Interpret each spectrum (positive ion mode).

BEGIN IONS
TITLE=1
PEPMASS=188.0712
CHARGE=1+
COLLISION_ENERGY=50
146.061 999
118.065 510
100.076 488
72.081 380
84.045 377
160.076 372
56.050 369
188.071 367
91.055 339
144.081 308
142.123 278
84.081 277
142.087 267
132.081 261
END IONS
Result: The ion is C11H10NO2+.
Assigned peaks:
  56.050 C3H6N+
  84.045 C4H6NO+
  91.055 C7H7+ (loss of C4H3NO2)
  118.065 C8H8N+ (loss of C3H2O2)
  132.081 C9H10N+ (loss of C2O2)
  144.081 C10H10N+ (loss of CO2)
  146.061 C9H8NO+ (loss of C2H2O)
  160.076 C10H10NO+ (loss of CO)
  188.071 precursor

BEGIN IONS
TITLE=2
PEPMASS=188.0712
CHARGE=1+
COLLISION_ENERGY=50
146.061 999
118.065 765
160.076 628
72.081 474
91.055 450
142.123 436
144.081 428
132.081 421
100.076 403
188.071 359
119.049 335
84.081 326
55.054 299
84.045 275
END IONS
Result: The ion is C11H10NO2+.
Assigned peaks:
  84.045 C4H6NO+
  91.055 C7H7+ (loss of C4H3NO2)
  118.065 C8H8N+ (loss of C3H2O2)
  119.049 C8H7O+ (loss of C3H3NO)
  132.081 C9H10N+ (loss of C2O2)
  144.081 C10H10N+ (loss of CO2)
  146.061 C9H8NO+ (loss of C2H2O)
  160.076 C10H10NO+ (loss of CO)
  188.071 precursor

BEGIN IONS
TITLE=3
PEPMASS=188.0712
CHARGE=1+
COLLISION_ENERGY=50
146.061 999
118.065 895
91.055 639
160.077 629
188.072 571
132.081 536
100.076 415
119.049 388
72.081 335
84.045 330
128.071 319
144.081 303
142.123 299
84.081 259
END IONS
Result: The ion is C11H10NO2+.
Assigned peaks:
  84.045 C4H6NO+
  91.055 C7H7+ (loss of C4H3NO2)
  118.065 C8H8N+ (loss of C3H2O2)
  119.049 C8H7O+ (loss of C3H3NO)
  132.081 C9H10N+ (loss of C2O2)
  144.081 C10H10N+ (loss of CO2)
  146.061 C9H8NO+ (loss of C2H2O)
  160.077 C10H10NO+ (loss of CO)
  188.072 precursor

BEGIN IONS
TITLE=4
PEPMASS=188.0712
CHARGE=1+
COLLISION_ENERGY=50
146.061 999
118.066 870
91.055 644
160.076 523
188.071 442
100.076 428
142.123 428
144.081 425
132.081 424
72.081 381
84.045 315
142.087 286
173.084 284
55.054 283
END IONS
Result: The ion is C11H10NO2+.
Assigned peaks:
  84.045 C4H6NO+
  91.055 C7H7+ (loss of C4H3NO2)
  118.066 C8H8N+ (loss of C3H2O2)
  132.081 C9H10N+ (loss of C2O2)
  144.081 C10H10N+ (loss of CO2)
  146.061 C9H8NO+ (loss of C2H2O)
  160.076 C10H10NO+ (loss of CO)
  188.071 precursor

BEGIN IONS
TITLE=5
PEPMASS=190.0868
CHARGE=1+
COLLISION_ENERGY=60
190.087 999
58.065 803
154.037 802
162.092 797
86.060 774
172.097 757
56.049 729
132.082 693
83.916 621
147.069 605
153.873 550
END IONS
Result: Likely formula C11H11NO2 ([M+H]+, ion C11H12NO2+).
Assigned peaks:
  56.049 C3H6N+
  58.065 C3H8N+
  86.060 C4H8NO+
  132.082 C9H10N+ (loss of C2H2O2)
  147.069 C9H9NO+•
  162.092 C10H12NO+ (loss of CO)
  190.087 precursor

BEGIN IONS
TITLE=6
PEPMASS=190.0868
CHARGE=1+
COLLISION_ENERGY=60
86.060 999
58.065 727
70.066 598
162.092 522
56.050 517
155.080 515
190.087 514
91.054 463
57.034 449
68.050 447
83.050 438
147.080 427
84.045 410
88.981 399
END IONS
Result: The ion is C11H12NO2+.
Candidates, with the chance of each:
  2-prop-2-enyl-3H-1,2-benzoxazin-4-one, C=CCN1CC(=O)c2ccccc2O1 as [M+H]+ 17%
  2-(2-formylphenoxy)-N,N-dimethylacetamide, CN(C)C(=O)COc1ccccc1C=O as [M+H-H2O]+ 4%
  2-(3-ethenyl-2,3-dihydro-1,2-oxazol-5-yl)phenol, C=CC1C=C(c2ccccc2O)ON1 as [M+H]+ 4%
  none of these 75%
Assigned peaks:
  56.050 C3H6N+
  57.034 C3H5O+
  58.065 C3H8N+
  68.050 C4H6N+
  70.066 C4H8N+
  83.050 C5H7O+
  84.045 C4H6NO+
  86.060 C4H8NO+
  91.054 C7H7+ (loss of C4H5NO2)
  147.080 C10H11O+ (loss of HNCO)
  162.092 C10H12NO+ (loss of CO)
  190.087 precursor

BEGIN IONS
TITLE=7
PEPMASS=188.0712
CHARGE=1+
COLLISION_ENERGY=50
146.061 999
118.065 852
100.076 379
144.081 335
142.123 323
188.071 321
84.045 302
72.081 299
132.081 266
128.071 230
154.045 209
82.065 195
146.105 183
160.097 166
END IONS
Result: The ion is C11H10NO2+.
Assigned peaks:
  84.045 C4H6NO+
  118.065 C8H8N+ (loss of C3H2O2)
  132.081 C9H10N+ (loss of C2O2)
  144.081 C10H10N+ (loss of CO2)
  146.061 C9H8NO+ (loss of C2H2O)
  188.071 precursor

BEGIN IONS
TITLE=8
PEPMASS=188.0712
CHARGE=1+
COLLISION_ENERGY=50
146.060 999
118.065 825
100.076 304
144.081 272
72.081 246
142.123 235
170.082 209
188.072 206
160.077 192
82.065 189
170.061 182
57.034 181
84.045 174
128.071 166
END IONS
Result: The ion is C11H10NO2+.
Assigned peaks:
  57.034 C3H5O+
  84.045 C4H6NO+
  118.065 C8H8N+ (loss of C3H2O2)
  144.081 C10H10N+ (loss of CO2)
  146.060 C9H8NO+ (loss of C2H2O)
  160.077 C10H10NO+ (loss of CO)
  170.061 C11H8NO+ (loss of H2O)
  188.072 precursor

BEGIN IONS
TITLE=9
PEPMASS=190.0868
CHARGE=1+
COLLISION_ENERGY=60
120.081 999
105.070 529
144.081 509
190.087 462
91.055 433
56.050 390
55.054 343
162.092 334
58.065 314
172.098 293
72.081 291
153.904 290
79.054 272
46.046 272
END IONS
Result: The ion is C11H12NO2+.
Candidates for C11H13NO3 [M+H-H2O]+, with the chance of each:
  N-acetylphenylalanine, CC(=O)NC(Cc1ccccc1)C(=O)O 13%
  none of these 87%
Assigned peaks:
  55.054 C4H7+
  56.050 C3H6N+
  58.065 C3H8N+
  79.054 C6H7+
  91.055 C7H7+ (loss of C4H5NO2)
  105.070 C8H9+ (loss of C3H3NO2)
  120.081 C8H10N+ (loss of C3H2O2)
  144.081 C10H10N+ (loss of CH2O2)
  162.092 C10H12NO+ (loss of CO)
  190.087 precursor

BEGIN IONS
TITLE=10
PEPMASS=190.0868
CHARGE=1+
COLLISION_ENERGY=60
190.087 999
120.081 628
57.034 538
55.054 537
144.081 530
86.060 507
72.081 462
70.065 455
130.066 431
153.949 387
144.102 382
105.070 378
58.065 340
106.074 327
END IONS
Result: The ion is C11H12NO2+.
Candidates, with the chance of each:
  N-acetylphenylalanine, CC(=O)NC(Cc1ccccc1)C(=O)O as [M+H-H2O]+ 13%
  Indole-3-propionic acid, O=C(O)CCc1c[nH]c2ccccc12 as [M+H]+ 3%
  none of these 84%
Assigned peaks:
  55.054 C4H7+
  57.034 C3H5O+
  58.065 C3H8N+
  70.065 C4H8N+
  86.060 C4H8NO+
  105.070 C8H9+ (loss of C3H3NO2)
  120.081 C8H10N+ (loss of C3H2O2)
  130.066 C9H8N+ (loss of C2H4O2)
  144.081 C10H10N+ (loss of CH2O2)
  190.087 precursor

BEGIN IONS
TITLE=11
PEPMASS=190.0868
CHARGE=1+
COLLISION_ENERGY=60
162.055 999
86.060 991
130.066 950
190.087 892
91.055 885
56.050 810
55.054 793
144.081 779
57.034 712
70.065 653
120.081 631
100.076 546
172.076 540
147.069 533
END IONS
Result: The ion is C11H12NO2+.
Candidates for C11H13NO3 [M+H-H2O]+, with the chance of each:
  N-acetylphenylalanine, CC(=O)NC(Cc1ccccc1)C(=O)O 13%
  none of these 87%
Assigned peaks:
  55.054 C4H7+
  56.050 C3H6N+
  57.034 C3H5O+
  70.065 C4H8N+
  86.060 C4H8NO+
  91.055 C7H7+ (loss of C4H5NO2)
  120.081 C8H10N+ (loss of C3H2O2)
  130.066 C9H8N+ (loss of C2H4O2)
  144.081 C10H10N+ (loss of CH2O2)
  147.069 C9H9NO+•
  162.055 C9H8NO2+ (loss of C2H4)
  172.076 C11H10NO+ (loss of H2O)
  190.087 precursor

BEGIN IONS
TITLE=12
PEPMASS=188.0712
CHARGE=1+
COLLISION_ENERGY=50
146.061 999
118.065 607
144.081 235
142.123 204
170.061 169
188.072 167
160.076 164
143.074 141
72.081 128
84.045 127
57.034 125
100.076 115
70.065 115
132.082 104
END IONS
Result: The ion is C11H10NO2+.
Assigned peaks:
  57.034 C3H5O+
  84.045 C4H6NO+
  118.065 C8H8N+ (loss of C3H2O2)
  132.082 C9H10N+ (loss of C2O2)
  143.074 C10H9N+•
  144.081 C10H10N+ (loss of CO2)
  146.061 C9H8NO+ (loss of C2H2O)
  160.076 C10H10NO+ (loss of CO)
  170.061 C11H8NO+ (loss of H2O)
  188.072 precursor

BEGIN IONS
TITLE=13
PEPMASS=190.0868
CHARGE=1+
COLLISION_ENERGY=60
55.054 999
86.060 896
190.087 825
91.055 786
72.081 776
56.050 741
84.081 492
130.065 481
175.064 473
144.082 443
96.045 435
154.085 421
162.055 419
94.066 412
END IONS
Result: The ion is C11H12NO2+.
Candidates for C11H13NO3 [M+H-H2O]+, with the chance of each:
  thurfyl nicotinate, O=C(OCC1CCCO1)c1cccnc1 30%
  none of these 70%
Assigned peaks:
  55.054 C4H7+
  56.050 C3H6N+
  86.060 C4H8NO+
  91.055 C7H7+ (loss of C4H5NO2)
  94.066 C6H8N+ (loss of C5H4O2)
  96.045 C5H6NO+ (loss of C6H6O)
  130.065 C9H8N+ (loss of C2H4O2)
  144.082 C10H10N+ (loss of CH2O2)
  162.055 C9H8NO2+ (loss of C2H4)
  175.064 C10H9NO2+•
  190.087 precursor

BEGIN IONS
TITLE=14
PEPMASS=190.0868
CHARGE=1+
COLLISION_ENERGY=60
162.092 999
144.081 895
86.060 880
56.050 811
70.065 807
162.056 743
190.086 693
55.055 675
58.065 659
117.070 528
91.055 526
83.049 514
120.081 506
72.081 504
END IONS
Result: The ion is C11H12NO2+.
Candidates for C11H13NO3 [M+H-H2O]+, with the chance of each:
  N-acetylphenylalanine, CC(=O)NC(Cc1ccccc1)C(=O)O 13%
  none of these 87%
Assigned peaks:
  55.055 C4H7+
  56.050 C3H6N+
  58.065 C3H8N+
  70.065 C4H8N+
  83.049 C5H7O+
  86.060 C4H8NO+
  91.055 C7H7+ (loss of C4H5NO2)
  117.070 C9H9+ (loss of C2H3NO2)
  120.081 C8H10N+ (loss of C3H2O2)
  144.081 C10H10N+ (loss of CH2O2)
  162.056 C9H8NO2+ (loss of C2H4)
  162.092 C10H12NO+ (loss of CO)
  190.086 precursor

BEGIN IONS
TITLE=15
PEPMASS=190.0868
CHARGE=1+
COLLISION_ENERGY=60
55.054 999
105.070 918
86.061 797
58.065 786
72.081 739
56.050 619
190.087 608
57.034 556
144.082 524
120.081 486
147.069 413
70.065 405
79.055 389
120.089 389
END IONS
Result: The ion is C11H12NO2+.
Assigned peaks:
  55.054 C4H7+
  56.050 C3H6N+
  57.034 C3H5O+
  58.065 C3H8N+
  70.065 C4H8N+
  79.055 C6H7+
  86.061 C4H8NO+
  105.070 C8H9+ (loss of C3H3NO2)
  120.081 C8H10N+ (loss of C3H2O2)
  144.082 C10H10N+ (loss of CH2O2)
  147.069 C9H9NO+•
  190.087 precursor

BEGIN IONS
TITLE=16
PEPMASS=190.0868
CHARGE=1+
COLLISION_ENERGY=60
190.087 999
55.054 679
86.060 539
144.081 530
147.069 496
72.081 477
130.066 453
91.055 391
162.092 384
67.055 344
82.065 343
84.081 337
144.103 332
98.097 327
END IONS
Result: The ion is C11H12NO2+.
Assigned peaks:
  55.054 C4H7+
  67.055 C5H7+
  82.065 C5H8N+
  86.060 C4H8NO+
  91.055 C7H7+ (loss of C4H5NO2)
  130.066 C9H8N+ (loss of C2H4O2)
  144.081 C10H10N+ (loss of CH2O2)
  147.069 C9H9NO+•
  162.092 C10H12NO+ (loss of CO)
  190.087 precursor

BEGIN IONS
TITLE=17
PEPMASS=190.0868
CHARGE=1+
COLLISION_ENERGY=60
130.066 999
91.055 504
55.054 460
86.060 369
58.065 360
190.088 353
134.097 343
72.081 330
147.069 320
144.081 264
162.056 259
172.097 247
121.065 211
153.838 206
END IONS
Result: The ion is C11H12NO2+.
Assigned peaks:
  55.054 C4H7+
  58.065 C3H8N+
  86.060 C4H8NO+
  91.055 C7H7+ (loss of C4H5NO2)
  121.065 C8H9O+ (loss of C3H3NO)
  130.066 C9H8N+ (loss of C2H4O2)
  134.097 C9H12N+ (loss of C2O2)
  144.081 C10H10N+ (loss of CH2O2)
  147.069 C9H9NO+•
  162.056 C9H8NO2+ (loss of C2H4)
  190.088 precursor

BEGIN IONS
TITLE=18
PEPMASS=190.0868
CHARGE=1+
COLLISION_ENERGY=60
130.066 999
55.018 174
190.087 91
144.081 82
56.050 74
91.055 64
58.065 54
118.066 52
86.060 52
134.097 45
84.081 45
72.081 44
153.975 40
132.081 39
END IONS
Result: The ion is C11H12NO2+. Class: Indoles and derivatives.
Assigned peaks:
  55.018 C3H3O+
  56.050 C3H6N+
  58.065 C3H8N+
  86.060 C4H8NO+
  91.055 C7H7+ (loss of C4H5NO2)
  118.066 C8H8N+ (loss of C3H4O2)
  130.066 C9H8N+ (loss of C2H4O2)
  134.097 C9H12N+ (loss of C2O2)
  144.081 C10H10N+ (loss of CH2O2)
  190.087 precursor

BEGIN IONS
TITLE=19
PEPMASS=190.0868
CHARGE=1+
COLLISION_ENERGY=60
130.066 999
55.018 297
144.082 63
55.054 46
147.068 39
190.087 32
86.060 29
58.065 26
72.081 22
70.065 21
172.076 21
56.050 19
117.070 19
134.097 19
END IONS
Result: The ion is C11H12NO2+. Class: Indoles and derivatives.
Assigned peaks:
  55.018 C3H3O+
  55.054 C4H7+
  130.066 C9H8N+ (loss of C2H4O2)
  144.082 C10H10N+ (loss of CH2O2)
  190.087 precursor

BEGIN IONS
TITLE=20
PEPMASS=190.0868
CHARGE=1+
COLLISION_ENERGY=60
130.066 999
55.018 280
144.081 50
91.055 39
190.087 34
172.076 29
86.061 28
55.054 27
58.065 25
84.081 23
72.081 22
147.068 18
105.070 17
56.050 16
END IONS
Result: The ion is C11H12NO2+. Class: Indoles and derivatives.
Assigned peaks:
  55.018 C3H3O+
  130.066 C9H8N+ (loss of C2H4O2)
  144.081 C10H10N+ (loss of CH2O2)
  190.087 precursor

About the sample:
Instrument: Thermo Orbitrap Exploris 480
Study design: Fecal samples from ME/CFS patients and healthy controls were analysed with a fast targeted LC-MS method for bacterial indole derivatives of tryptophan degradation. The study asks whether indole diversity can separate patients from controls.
Material: feces
Extract: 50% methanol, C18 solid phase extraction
Clinical group: ME/CFS patient
Run details: chromatography: Reversed phase; CORTECS UPLC T3 (50 x 2.1mm, 1.6um); condition: MECFS
Study: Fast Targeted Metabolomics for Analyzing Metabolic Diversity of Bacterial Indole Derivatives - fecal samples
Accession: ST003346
